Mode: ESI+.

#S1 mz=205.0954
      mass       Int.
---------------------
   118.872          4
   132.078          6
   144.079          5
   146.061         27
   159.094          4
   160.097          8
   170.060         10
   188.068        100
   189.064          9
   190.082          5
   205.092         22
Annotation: Level 2: Tryptophan | C11H12N2O2 | [M+H]+ | NC(Cc1c[nH]c2ccccc12)C(=O)O The isomer O=C(O)CNCc1c[nH]c2ccccc12 fits about as well. (Indoles and derivatives). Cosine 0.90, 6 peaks. RT 0.9 min.
Peaks: 188.068: C11H10NO2+ loss of NH3; 170.060: C11H8NO+ loss of H2O + NH3; 144.079: C10H10N+ loss of CH3NO2

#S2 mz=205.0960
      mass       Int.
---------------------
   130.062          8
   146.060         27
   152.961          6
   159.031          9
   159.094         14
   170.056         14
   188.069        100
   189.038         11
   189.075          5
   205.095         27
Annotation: Tryptophan, C11H12N2O2, [M+H]+, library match (level 2). SMILES c1cccc2c(CC(N)C(=O)O)c[nH]c12 Alternative with the same formula: O=C(O)CNCc1c[nH]c2ccccc12. Compound class: Organoheterocyclic compounds > Indoles and derivatives. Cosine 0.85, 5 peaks. RT 1.0 min.
Peaks: 205.095: C11H13N2O2+ (precursor); 188.069: C11H10NO2+ loss of NH3; 146.060: C9H8NO+ loss of C2H5NO

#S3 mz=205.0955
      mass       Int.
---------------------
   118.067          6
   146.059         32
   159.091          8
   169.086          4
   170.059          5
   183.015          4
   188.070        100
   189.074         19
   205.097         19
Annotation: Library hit: Tryptophan; C11H12N2O2; [M+H]+; NC(Cc1c[nH]c2ccccc12)C(=O)O. The spectrum does not separate it from O=C(O)CNCc1c[nH]c2ccccc12. Compound class: Indoles and derivatives. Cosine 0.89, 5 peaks. RT 1.0 min.
Peaks: 205.097: C11H13N2O2+ (precursor); 188.070: C11H10NO2+ loss of NH3; 170.059: C11H8NO+ loss of H2O + NH3; 159.091: C10H11N2+ loss of CH2O2; 146.059: C9H8NO+ loss of C2H5NO

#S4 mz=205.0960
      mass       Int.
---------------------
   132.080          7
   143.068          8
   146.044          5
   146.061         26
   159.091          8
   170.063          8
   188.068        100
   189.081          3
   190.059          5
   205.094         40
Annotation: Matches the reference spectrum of Tryptophan. Formula C11H12N2O2, ion [M+H]+, structure NC(Cc1c[nH]c2ccccc12)C(=O)O. The isomer O=C(O)CNCc1c[nH]c2ccccc12 fits about as well. (Organoheterocyclic compounds > Indoles and derivatives). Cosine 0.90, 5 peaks. RT 1.1 min.
Peaks: 205.094: C11H13N2O2+ (precursor); 188.068: C11H10NO2+ loss of NH3; 159.091: C10H11N2+ loss of CH2O2; 146.061: C9H8NO+ loss of C2H5NO; 132.080: C9H10N+ loss of C2H3NO2

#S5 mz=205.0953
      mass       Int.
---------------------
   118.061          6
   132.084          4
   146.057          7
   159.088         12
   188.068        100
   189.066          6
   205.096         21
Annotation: Level 2: Tryptophan | C11H12N2O2 | [M+H]+ | NC(Cc1c[nH]c2ccccc12)C(=O)O. (Organoheterocyclic compounds / Indoles and derivatives). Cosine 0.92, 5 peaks. RT 1.2 min.
Peaks: 205.096: C11H13N2O2+ (precursor); 188.068: C11H10NO2+ loss of NH3

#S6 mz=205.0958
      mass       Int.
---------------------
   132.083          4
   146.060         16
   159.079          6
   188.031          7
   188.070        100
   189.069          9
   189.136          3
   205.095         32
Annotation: Composition C11H13N2O2+; not identified further. Class: Indoles and derivatives. (p = 1.00). RT 1.2 min.
Peaks: 205.095: C11H13N2O2+ (precursor); 188.070: C11H10NO2+ loss of NH3; 146.060: C9H8NO+ loss of C2H5NO

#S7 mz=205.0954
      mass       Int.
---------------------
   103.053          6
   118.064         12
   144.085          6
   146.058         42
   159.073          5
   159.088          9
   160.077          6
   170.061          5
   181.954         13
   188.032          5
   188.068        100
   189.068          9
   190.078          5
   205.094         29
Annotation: Level 2: Tryptophan | C11H12N2O2 | [M+H]+ | NC(Cc1c[nH]c2ccccc12)C(=O)O Could also be O=C(O)CNCc1c[nH]c2ccccc12. Compound class: Organoheterocyclic compounds / Indoles and derivatives. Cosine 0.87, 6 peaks. RT 1.2 min.
Peaks: 205.094: C11H13N2O2+ (precursor); 188.068: C11H10NO2+ loss of NH3; 160.077: C10H10NO+ loss of CH3NO; 146.058: C9H8NO+ loss of C2H5NO; 118.064: C8H8N+ loss of C3H5NO2

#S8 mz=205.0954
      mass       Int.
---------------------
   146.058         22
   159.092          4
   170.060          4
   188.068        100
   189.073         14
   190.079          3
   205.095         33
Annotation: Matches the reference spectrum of Tryptophan. Formula C11H12N2O2, ion [M+H]+, structure NC(Cc1c[nH]c2ccccc12)C(=O)O. Could also be O=C(O)CNCc1c[nH]c2ccccc12. Belongs to Organoheterocyclic compounds / Indoles and derivatives. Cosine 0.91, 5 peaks. RT 1.2 min.
Peaks: 205.095: C11H13N2O2+ (precursor); 188.068: C11H10NO2+ loss of NH3; 170.060: C11H8NO+ loss of H2O + NH3; 159.092: C10H11N2+ loss of CH2O2; 146.058: C9H8NO+ loss of C2H5NO

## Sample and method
Species: Staphylococcus aureus
Mass spectrometer: maXis
Sample metadata: clinical group: atopic dermatitis; extract: ethyl acetate/methanol 50/50, SPE Oasis HLB; material: bacterial isolate extract
Project: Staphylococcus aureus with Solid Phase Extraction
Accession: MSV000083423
